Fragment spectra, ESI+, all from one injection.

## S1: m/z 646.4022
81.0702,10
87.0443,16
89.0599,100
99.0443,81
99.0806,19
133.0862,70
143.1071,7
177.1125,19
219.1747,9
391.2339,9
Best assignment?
C29H60NO14+; most likely C29H56O14 as [M+NH4]+. No structure assigned. Estimated probability 0.98. Elutes at 408 s.
Annotated peaks: 81.0702 C6H9+; 87.0443 C4H7O2+; 89.0599 C4H9O2+; 99.0443 C5H7O2+; 99.0806 C6H11O+; 133.0862 C6H13O3+; 143.1071 C8H15O2+; 177.1125 C8H17O4+; 219.1747 C15H23O+
Candidates for C29H56O14 [M+NH4]+, with the chance of each: C#CCOCCOCCOCCOCCOCCOCCOCCOCCOCCOCCOCCOCCOCCO (0.21); something else (0.79)

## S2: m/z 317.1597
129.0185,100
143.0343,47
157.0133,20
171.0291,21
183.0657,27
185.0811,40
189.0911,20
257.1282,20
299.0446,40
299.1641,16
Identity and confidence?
Composition C15H25O7+; not identified further. Estimated probability 0.91. Elutes at 415 s.
Annotated peaks: 129.0185 C5H5O4+; 143.0343 C6H7O4+; 157.0133 C6H5O5+; 171.0291 C7H7O5+; 183.0657 C9H11O4+; 185.0811 C9H13O4+; 189.0911 C12H13O2+

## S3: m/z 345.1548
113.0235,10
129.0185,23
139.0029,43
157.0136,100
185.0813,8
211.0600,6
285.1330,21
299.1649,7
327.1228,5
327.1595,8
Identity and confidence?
Composition C16H25O8+; not identified further. Estimated probability 0.99. Elutes at 424 s.
Annotated peaks: 113.0235 C5H5O3+; 129.0185 C5H5O4+; 157.0136 C6H5O5+; 185.0813 C9H13O4+; 211.0600 C10H11O5+; 285.1330 C14H21O6+ (loss of C2H4O2)

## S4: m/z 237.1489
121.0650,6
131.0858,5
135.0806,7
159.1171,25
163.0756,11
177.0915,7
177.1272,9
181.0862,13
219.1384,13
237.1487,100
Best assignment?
C14H21O3+; most likely C14H20O3 as [M+H]+. No structure assigned. Estimated probability 0.89. Elutes at 397 s.
Annotated peaks: 121.0650 C8H9O+; 131.0858 C10H11+; 135.0806 C9H11O+; 159.1171 C12H15+ (loss of C2H6O3); 163.0756 C10H11O2+ (loss of C4H10O); 177.0915 C11H13O2+ (loss of C3H8O); 177.1272 C12H17O+ (loss of C2H4O2); 181.0862 C10H13O3+ (loss of C4H8); 219.1384 C14H19O2+ (loss of H2O); 237.1487 precursor

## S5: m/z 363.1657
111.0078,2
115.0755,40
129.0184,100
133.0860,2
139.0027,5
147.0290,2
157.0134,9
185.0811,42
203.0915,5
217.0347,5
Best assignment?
Composition C16H27O9+; not identified further. Estimated probability 1.00. Elutes at 411 s.
Annotated peaks: 115.0755 C6H11O2+; 129.0184 C5H5O4+; 157.0134 C6H5O5+; 185.0811 C9H13O4+; 203.0915 C9H15O5+; 217.0347 C8H9O7+

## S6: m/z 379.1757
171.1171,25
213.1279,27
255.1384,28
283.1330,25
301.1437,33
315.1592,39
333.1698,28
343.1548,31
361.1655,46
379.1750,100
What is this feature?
Composition C20H27O7+; not identified further. Estimated probability 1.00. Elutes at 399 s.
Annotated peaks: 171.1171 C13H15+; 213.1279 C15H17O+; 255.1384 C17H19O2+; 283.1330 C18H19O3+ (loss of C2H8O4); 301.1437 C18H21O4+ (loss of C2H6O3); 315.1592 C19H23O4+ (loss of CH2O2 + H2O); 333.1698 C19H25O5+ (loss of CH2O2); 343.1548 C20H23O5+ (loss of 2 H2O); 361.1655 C20H25O6+ (loss of H2O); 379.1750 precursor

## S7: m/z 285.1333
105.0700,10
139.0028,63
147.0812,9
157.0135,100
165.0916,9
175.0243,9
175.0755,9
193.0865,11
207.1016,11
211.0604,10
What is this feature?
Composition C14H21O6+; not identified further. Estimated probability 0.99. Elutes at 417 s.
Annotated peaks: 105.0700 C8H9+; 147.0812 C10H11O+; 157.0135 C6H5O5+; 165.0916 C10H13O2+; 175.0243 C6H7O6+; 175.0755 C11H11O2+; 193.0865 C11H13O3+ (loss of C3H8O3); 207.1016 C12H15O3+ (loss of C2H6O3); 211.0604 C10H11O5+ (loss of C4H10O)

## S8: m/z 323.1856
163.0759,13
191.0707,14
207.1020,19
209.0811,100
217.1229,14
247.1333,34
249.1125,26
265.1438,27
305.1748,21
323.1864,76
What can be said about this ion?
Composition C18H27O5+; not identified further. Estimated probability 1.00. Elutes at 421 s.
Annotated peaks: 163.0759 C10H11O2+; 191.0707 C11H11O3+; 207.1020 C12H15O3+; 209.0811 C11H13O4+; 217.1229 C14H17O2+; 247.1333 C15H19O3+ (loss of C3H8O2); 249.1125 C14H17O4+ (loss of C4H10O); 265.1438 C15H21O4+ (loss of C3H6O); 305.1748 C18H25O4+ (loss of H2O); 323.1864 precursor

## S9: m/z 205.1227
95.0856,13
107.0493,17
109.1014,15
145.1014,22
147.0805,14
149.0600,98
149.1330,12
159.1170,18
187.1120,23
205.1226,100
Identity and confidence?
Composition C13H17O2+; not identified further. Estimated probability 1.00. Elutes at 428 s.
Annotated peaks: 95.0856 C7H11+; 107.0493 C7H7O+ (loss of C6H10O); 109.1014 C8H13+ (loss of C5H4O2); 145.1014 C11H13+ (loss of C2H4O2); 147.0805 C10H11O+ (loss of C3H6O); 149.0600 C9H9O2+ (loss of C4H8); 149.1330 C11H17+ (loss of C2O2); 159.1170 C12H15+ (loss of CH2O2); 187.1120 C13H15O+ (loss of H2O); 205.1226 precursor

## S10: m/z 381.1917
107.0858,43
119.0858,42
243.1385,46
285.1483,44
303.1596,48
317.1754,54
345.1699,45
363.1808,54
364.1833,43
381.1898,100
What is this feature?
C20H29O7+; most likely C20H28O7 as [M+H]+. No structure assigned. Estimated probability 0.93. Elutes at 436 s.
Annotated peaks: 107.0858 C8H11+; 119.0858 C9H11+; 243.1385 C16H19O2+; 285.1483 C18H21O3+ (loss of C2H8O4); 303.1596 C18H23O4+ (loss of C2H6O3); 317.1754 C19H25O4+ (loss of CH2O2 + H2O); 345.1699 C20H25O5+ (loss of 2 H2O); 363.1808 C20H27O6+ (loss of H2O); 381.1898 precursor

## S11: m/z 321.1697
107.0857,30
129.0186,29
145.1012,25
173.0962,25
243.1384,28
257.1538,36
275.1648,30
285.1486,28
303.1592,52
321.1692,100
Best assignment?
C18H25O5+; most likely C18H24O5 as [M+H]+. No structure assigned. Estimated probability 0.88. Elutes at 424 s.
Annotated peaks: 107.0857 C8H11+; 129.0186 C5H5O4+; 145.1012 C11H13+; 173.0962 C12H13O+; 243.1384 C16H19O2+ (loss of C2H6O3); 257.1538 C17H21O2+ (loss of CH2O2 + H2O); 275.1648 C17H23O3+ (loss of CH2O2); 285.1486 C18H21O3+ (loss of 2 H2O); 303.1592 C18H23O4+ (loss of H2O); 321.1692 precursor

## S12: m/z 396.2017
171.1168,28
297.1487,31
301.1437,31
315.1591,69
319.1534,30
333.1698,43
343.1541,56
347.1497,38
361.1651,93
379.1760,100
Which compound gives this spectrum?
C20H30NO7+; most likely C20H26O7 as [M+NH4]+. No structure assigned. Estimated probability 0.96. Elutes at 398 s.
Annotated peaks: 171.1168 C13H15+; 297.1487 C19H21O3+ (loss of CH9NO4); 301.1437 C18H21O4+ (loss of C2H9NO3); 315.1591 C19H23O4+ (loss of CH7NO3); 319.1534 C18H23O5+ (loss of C2H7NO2); 333.1698 C19H25O5+ (loss of CH5NO2); 343.1541 C20H23O5+ (loss of 2 H2O + NH3); 347.1497 C19H23O6+ (loss of CH7NO); 361.1651 C20H25O6+ (loss of H2O + NH3); 379.1760 C20H27O7+ (loss of NH3)

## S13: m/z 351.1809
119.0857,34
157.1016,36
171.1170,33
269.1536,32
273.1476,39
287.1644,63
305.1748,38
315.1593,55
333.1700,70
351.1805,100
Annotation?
Composition C19H27O6+; not identified further. Estimated probability 1.00. Elutes at 398 s.
Annotated peaks: 119.0857 C9H11+; 157.1016 C12H13+; 171.1170 C13H15+; 269.1536 C18H21O2+ (loss of CH6O4); 287.1644 C18H23O3+ (loss of CH2O2 + H2O); 305.1748 C18H25O4+ (loss of CH2O2); 315.1593 C19H23O4+ (loss of 2 H2O); 333.1700 C19H25O5+ (loss of H2O); 351.1805 precursor

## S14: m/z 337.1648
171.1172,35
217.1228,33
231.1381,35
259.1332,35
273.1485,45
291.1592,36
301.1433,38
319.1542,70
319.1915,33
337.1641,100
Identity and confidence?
Composition C18H25O6+; not identified further. Estimated probability 1.00. Elutes at 409 s.
Annotated peaks: 171.1172 C13H15+; 217.1228 C14H17O2+; 231.1381 C15H19O2+; 259.1332 C16H19O3+ (loss of C2H6O3); 273.1485 C17H21O3+ (loss of CH2O2 + H2O); 291.1592 C17H23O4+ (loss of CH2O2); 301.1433 C18H21O4+ (loss of 2 H2O); 319.1542 C18H23O5+ (loss of H2O); 337.1641 precursor

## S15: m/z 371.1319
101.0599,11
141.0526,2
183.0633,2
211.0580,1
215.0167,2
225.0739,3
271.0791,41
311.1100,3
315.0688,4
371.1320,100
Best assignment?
C15H24NaO9+; most likely C15H24O9 as [M+Na]+. No structure assigned. Class: Carboxylic acids and derivatives. Estimated probability 0.99. Elutes at 415 s.
Annotated peaks: 101.0599 C5H9O2+; 141.0526 C5H10NaO3+; 183.0633 C7H12NaO4+; 215.0167 C6H8NaO7+; 225.0739 C9H14NaO5+; 271.0791 C10H16NaO7+; 311.1100 C13H20NaO7+ (loss of C2H4O2); 315.0688 C11H16NaO9+ (loss of C4H8); 371.1320 precursor

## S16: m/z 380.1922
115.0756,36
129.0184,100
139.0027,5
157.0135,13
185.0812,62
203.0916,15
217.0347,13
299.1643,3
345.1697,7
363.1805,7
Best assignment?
C16H30NO9+; most likely C16H26O9 as [M+NH4]+. No structure assigned. Class: Carboxylic acids and derivatives. Estimated probability 0.96. Elutes at 411 s.
Annotated peaks: 115.0756 C6H11O2+; 129.0184 C5H5O4+; 157.0135 C6H5O5+; 185.0812 C9H13O4+; 203.0916 C9H15O5+

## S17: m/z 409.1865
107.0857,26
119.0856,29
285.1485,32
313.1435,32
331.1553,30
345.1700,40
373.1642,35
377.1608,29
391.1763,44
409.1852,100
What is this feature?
Composition C21H29O8+; not identified further. Estimated probability 1.00. Elutes at 401 s.
Annotated peaks: 107.0857 C8H11+; 119.0856 C9H11+; 285.1485 C18H21O3+; 313.1435 C19H21O4+ (loss of C2H8O4); 331.1553 C19H23O5+ (loss of C2H6O3); 345.1700 C20H25O5+ (loss of CH2O2 + H2O); 373.1642 C21H25O6+ (loss of 2 H2O); 377.1608 C20H25O7+ (loss of CH4O); 391.1763 C21H27O7+ (loss of H2O); 409.1852 precursor

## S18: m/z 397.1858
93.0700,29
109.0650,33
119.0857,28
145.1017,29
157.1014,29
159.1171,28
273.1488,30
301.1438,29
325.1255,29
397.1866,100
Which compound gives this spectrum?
Ion formula probably C20H29O8+. Estimated probability 0.85. Elutes at 434 s.
Annotated peaks: 93.0700 C7H9+; 109.0650 C7H9O+; 119.0857 C9H11+; 145.1017 C11H13+; 157.1014 C12H13+; 159.1171 C12H15+; 273.1488 C17H21O3+; 301.1438 C18H21O4+ (loss of C2H8O4); 397.1866 precursor

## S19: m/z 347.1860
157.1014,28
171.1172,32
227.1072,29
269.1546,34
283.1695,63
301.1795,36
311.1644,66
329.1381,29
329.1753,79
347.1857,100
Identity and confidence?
Composition C20H27O5+; not identified further. Estimated probability 1.00. Elutes at 407 s.
Annotated peaks: 157.1014 C12H13+; 171.1172 C13H15+; 227.1072 C15H15O2+; 269.1546 C18H21O2+ (loss of C2H6O3); 283.1695 C19H23O2+ (loss of CH2O2 + H2O); 301.1795 C19H25O3+ (loss of CH2O2); 311.1644 C20H23O3+ (loss of 2 H2O); 329.1753 C20H25O4+ (loss of H2O); 347.1857 precursor

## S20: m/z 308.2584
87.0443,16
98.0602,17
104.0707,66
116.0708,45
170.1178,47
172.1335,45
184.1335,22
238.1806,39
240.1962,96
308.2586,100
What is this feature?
Composition C19H34NO2+; not identified further. Estimated probability 1.00. Elutes at 418 s.
Annotated peaks: 87.0443 C4H7O2+; 98.0602 C5H8NO+; 104.0707 C4H10NO2+; 116.0708 C5H10NO2+; 170.1178 C9H16NO2+; 172.1335 C9H18NO2+; 184.1335 C10H18NO2+; 238.1806 C14H24NO2+ (loss of C5H10); 240.1962 C14H26NO2+ (loss of C5H8); 308.2586 precursor

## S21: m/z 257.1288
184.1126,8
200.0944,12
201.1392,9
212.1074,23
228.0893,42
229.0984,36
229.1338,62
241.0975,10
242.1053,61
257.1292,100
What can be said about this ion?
Composition C15H17N2O2+; not identified further. Estimated probability 1.00. Elutes at 438 s.
Annotated peaks: 184.1126 C13H14N+ (loss of C2H3NO2); 200.0944 C12H12N2O+•; 201.1392 C13H17N2+ (loss of C2O2); 212.1074 C14H14NO+ (loss of CH3NO); 228.0893 C13H12N2O2+•; 229.0984 C13H13N2O2+ (loss of C2H4); 229.1338 C14H17N2O+ (loss of CO); 241.0975 C14H13N2O2+ (loss of CH4); 242.1053 C14H14N2O2+•; 257.1292 precursor

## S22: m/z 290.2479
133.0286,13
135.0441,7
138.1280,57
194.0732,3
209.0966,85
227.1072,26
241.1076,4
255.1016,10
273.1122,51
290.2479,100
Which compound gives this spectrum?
Unknown. Elutes at 433 s.

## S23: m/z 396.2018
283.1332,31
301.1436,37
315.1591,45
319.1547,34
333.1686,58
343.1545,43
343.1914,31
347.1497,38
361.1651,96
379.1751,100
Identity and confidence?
C20H30NO7+; most likely C20H26O7 as [M+NH4]+. No structure assigned. Estimated probability 0.94. Elutes at 424 s.
Annotated peaks: 283.1332 C18H19O3+; 301.1436 C18H21O4+ (loss of C2H9NO3); 315.1591 C19H23O4+ (loss of CH7NO3); 319.1547 C18H23O5+ (loss of C2H7NO2); 343.1545 C20H23O5+ (loss of 2 H2O + NH3); 347.1497 C19H23O6+ (loss of CH7NO); 361.1651 C20H25O6+ (loss of H2O + NH3); 379.1751 C20H27O7+ (loss of NH3)

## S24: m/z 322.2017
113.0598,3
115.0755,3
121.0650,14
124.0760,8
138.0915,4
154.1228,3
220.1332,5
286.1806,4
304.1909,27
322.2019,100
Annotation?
Composition C18H28NO4+; not identified further. Estimated probability 1.00. Elutes at 422 s.
Annotated peaks: 113.0598 C6H9O2+; 115.0755 C6H11O2+; 121.0650 C8H9O+; 124.0760 C7H10NO+; 138.0915 C8H12NO+; 154.1228 C9H16NO+; 220.1332 C13H18NO2+; 286.1806 C18H24NO2+ (loss of 2 H2O); 304.1909 C18H26NO3+ (loss of H2O); 322.2019 precursor

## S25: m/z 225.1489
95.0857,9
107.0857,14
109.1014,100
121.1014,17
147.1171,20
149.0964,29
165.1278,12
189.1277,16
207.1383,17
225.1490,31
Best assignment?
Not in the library, but it fragments like 7-methylidene-10-oxo-4-propan-2-ylundec-5-enoic acid (C=C(C=CC(CCC(=O)O)C(C)C)CCC(C)=O) offset by -28.0313 = -C2H4. 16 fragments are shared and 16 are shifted. That gives C13H20O3 ([M+H]+). Treat the relationship as a lead only. Elutes at 424 s.
Annotated peaks: 95.0857 C7H11+; 107.0857 C8H11+; 109.1014 C8H13+; 121.1014 C9H13+; 147.1171 C11H15+ (loss of C2H6O3); 149.0964 C10H13O+ (loss of C3H8O2); 165.1278 C11H17O+ (loss of C2H4O2); 189.1277 C13H17O+ (loss of 2 H2O); 207.1383 C13H19O2+ (loss of H2O); 225.1490 precursor

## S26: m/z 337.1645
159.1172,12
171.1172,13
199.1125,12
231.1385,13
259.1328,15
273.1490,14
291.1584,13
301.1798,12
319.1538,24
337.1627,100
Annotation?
Unknown. Elutes at 436 s.

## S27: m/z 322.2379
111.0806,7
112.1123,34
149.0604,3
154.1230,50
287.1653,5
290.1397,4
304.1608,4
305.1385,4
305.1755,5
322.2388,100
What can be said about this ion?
Composition C19H32NO3+; not identified further. Estimated probability 0.97. Elutes at 417 s.
Annotated peaks: 111.0806 C7H11O+; 112.1123 C7H14N+; 149.0604 C9H9O2+; 154.1230 C9H16NO+; 322.2388 precursor

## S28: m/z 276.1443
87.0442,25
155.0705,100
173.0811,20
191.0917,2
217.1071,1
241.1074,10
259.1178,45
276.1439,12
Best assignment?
Composition C12H22NO6+; not identified further. Estimated probability 1.00. Elutes at 411 s.
Annotated peaks: 87.0442 C4H7O2+; 155.0705 C8H11O3+; 173.0811 C8H13O4+; 241.1074 C12H17O5+ (loss of H2O + NH3); 259.1178 C12H19O6+ (loss of NH3); 276.1439 precursor

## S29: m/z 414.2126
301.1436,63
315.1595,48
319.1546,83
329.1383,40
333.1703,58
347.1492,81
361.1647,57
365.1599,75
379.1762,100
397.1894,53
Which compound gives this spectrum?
C20H32NO8+; most likely C20H28O8 as [M+NH4]+. No structure assigned. Estimated probability 0.96. Elutes at 425 s.
Annotated peaks: 301.1436 C18H21O4+; 315.1595 C19H23O4+ (loss of CH9NO4); 319.1546 C18H23O5+ (loss of C2H9NO3); 329.1383 C19H21O5+ (loss of CH11NO3); 333.1703 C19H25O5+ (loss of CH7NO3); 347.1492 C19H23O6+ (loss of CH9NO2); 361.1647 C20H25O6+ (loss of 2 H2O + NH3); 365.1599 C19H25O7+ (loss of CH7NO); 379.1762 C20H27O7+ (loss of H2O + NH3)

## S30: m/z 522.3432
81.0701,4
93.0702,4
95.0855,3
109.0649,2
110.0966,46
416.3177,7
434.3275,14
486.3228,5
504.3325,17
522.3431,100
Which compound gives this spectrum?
Composition C29H48NO7+; not identified further. Estimated probability 0.99. Elutes at 417 s.
Annotated peaks: 81.0701 C6H9+; 93.0702 C7H9+; 95.0855 C7H11+; 109.0649 C7H9O+; 110.0966 C7H12N+; 416.3177 C26H42NO3+; 434.3275 C26H44NO4+ (loss of C3H4O3); 486.3228 C29H44NO5+ (loss of 2 H2O); 504.3325 C29H46NO6+ (loss of H2O); 522.3431 precursor

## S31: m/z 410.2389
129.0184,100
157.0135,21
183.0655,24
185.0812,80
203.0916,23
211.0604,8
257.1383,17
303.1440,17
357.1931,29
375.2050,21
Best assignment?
C18H36NO9+; most likely C18H32O9 as [M+NH4]+. No structure assigned. Class: Carboxylic acids and derivatives. Estimated probability 1.00. Elutes at 404 s.
Annotated peaks: 129.0184 C5H5O4+; 157.0135 C6H5O5+; 183.0655 C9H11O4+; 185.0812 C9H13O4+; 203.0916 C9H15O5+; 211.0604 C10H11O5+

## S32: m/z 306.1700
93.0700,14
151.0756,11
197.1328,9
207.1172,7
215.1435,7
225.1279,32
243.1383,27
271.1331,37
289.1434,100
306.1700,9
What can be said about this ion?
Level 3: related to the [M+NH4]+ ion of 11a-Hydroxy-4,4,9-trimethyl-9-vinyl-1,2,3,4,9,10,11,11a-octahydrodibenzo[c,e]oxepine-5,7-dione, C=CC1(C)C=C2C(=O)OC(=O)C3=C(CCCC3(C)C)C2(O)CC1, with -C2H4 (-28.0313 Da). 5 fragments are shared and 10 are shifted. So [M+NH4]+ of C17H20O4. The formula is firmer than the structure. Elutes at 428 s.
Annotated peaks: 93.0700 C7H9+; 197.1328 C15H17+; 207.1172 C16H15+ (loss of CH9NO4); 225.1279 C16H17O+ (loss of CH7NO3); 243.1383 C16H19O2+ (loss of CH5NO2); 271.1331 C17H19O3+ (loss of H2O + NH3); 289.1434 C17H21O4+ (loss of NH3); 306.1700 precursor

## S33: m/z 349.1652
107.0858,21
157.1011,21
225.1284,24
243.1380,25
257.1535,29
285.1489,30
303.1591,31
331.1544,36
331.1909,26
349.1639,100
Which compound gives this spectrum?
Composition C19H25O6+; not identified further. Estimated probability 1.00. Elutes at 402 s.
Annotated peaks: 107.0858 C8H11+; 157.1011 C12H13+; 225.1284 C16H17O+; 243.1380 C16H19O2+; 257.1535 C17H21O2+ (loss of C2H4O4); 285.1489 C18H21O3+ (loss of CH2O2 + H2O); 303.1591 C18H23O4+ (loss of CH2O2); 331.1544 C19H23O5+ (loss of H2O); 349.1639 precursor

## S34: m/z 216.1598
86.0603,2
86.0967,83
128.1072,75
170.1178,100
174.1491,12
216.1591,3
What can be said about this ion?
[M+H]+ of C11H21NO3: Ethyl 3-(N-butylacetamido)propionate, CCCCN(CCC(=O)OCC)C(C)=O. Class: Carboxylic acids and derivatives. Estimated probability 0.96. Elutes at 416 s.
Annotated peaks: 86.0967 C5H12N+; 128.1072 C7H14NO+ (piece *CN(CCCC)C(C)=O); 170.1178 C9H16NO2+ (loss of C2H6O); 174.1491 C9H20NO2+ (loss of C2H2O); 216.1591 precursor
Candidates for C11H21NO3 [M+H]+, with the chance of each: Ethyl 3-(N-butylacetamido)propionate, CCCCN(CCC(=O)OCC)C(C)=O (0.96); something else (0.04)

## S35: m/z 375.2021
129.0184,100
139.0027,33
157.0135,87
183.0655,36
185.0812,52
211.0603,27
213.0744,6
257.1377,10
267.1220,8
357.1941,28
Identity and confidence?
Composition C18H31O8+; not identified further. Class: Carboxylic acids and derivatives. Estimated probability 1.00. Elutes at 408 s.
Annotated peaks: 129.0184 C5H5O4+; 157.0135 C6H5O5+; 183.0655 C9H11O4+; 185.0812 C9H13O4+; 257.1377 C13H21O5+

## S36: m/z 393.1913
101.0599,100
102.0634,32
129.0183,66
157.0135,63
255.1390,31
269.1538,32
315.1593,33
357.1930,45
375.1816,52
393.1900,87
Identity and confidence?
C21H29O7+; most likely C21H28O7 as [M+H]+. No structure assigned. Estimated probability 0.83. Elutes at 422 s.
Annotated peaks: 101.0599 C5H9O2+; 129.0183 C5H5O4+; 157.0135 C6H5O5+; 255.1390 C17H19O2+; 269.1538 C18H21O2+; 315.1593 C19H23O4+ (loss of C2H6O3); 375.1816 C21H27O6+ (loss of H2O); 393.1900 precursor

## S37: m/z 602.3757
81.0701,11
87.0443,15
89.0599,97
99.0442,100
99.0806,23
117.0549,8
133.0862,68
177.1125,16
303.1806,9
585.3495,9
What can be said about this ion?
C27H56NO13+; most likely C27H52O13 as [M+NH4]+. No structure assigned. Estimated probability 1.00. Elutes at 400 s.
Annotated peaks: 81.0701 C6H9+; 87.0443 C4H7O2+; 89.0599 C4H9O2+; 99.0442 C5H7O2+; 99.0806 C6H11O+; 117.0549 C5H9O3+; 133.0862 C6H13O3+; 177.1125 C8H17O4+; 303.1806 C15H27O6+; 585.3495 C27H53O13+ (loss of NH3)

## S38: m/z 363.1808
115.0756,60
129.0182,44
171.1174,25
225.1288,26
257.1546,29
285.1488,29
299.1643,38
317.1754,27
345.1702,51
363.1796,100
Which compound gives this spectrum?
Composition C20H27O6+; not identified further. Estimated probability 1.00. Elutes at 435 s.
Annotated peaks: 115.0756 C6H11O2+; 129.0182 C5H5O4+; 171.1174 C13H15+; 257.1546 C17H21O2+; 285.1488 C18H21O3+ (loss of C2H6O3); 299.1643 C19H23O3+ (loss of CH2O2 + H2O); 317.1754 C19H25O4+ (loss of CH2O2); 345.1702 C20H25O5+ (loss of H2O); 363.1796 precursor

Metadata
Source given for the study: Coral reef
Material: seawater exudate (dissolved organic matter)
Setting: coral reef, Mo'orea (mesocosm incubation)
Dataset: IIN - Coral Reef Metabolites Moorea
